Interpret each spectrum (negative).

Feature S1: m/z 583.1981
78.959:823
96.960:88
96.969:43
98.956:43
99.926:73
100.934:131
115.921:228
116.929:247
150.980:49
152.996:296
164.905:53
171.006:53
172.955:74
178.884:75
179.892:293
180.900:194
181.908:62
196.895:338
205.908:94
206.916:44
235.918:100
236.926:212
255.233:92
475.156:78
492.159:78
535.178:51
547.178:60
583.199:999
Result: Unassigned. Collision energy 27.5.

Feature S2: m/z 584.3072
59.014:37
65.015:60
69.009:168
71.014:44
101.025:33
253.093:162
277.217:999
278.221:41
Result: Not annotated. Collision energy 27.5.

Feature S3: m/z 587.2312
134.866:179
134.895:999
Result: No confident match or formula. Collision energy 27.5.

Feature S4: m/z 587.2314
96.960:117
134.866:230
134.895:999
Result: Unknown. Collision energy 27.5.

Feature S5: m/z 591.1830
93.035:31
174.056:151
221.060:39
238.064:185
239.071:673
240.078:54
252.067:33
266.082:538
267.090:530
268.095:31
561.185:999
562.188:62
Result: No confident match or formula. Collision energy 27.5.

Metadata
Study organism: Sagittaria trifolia
Mass spectrometer: Q Exactive
Dataset: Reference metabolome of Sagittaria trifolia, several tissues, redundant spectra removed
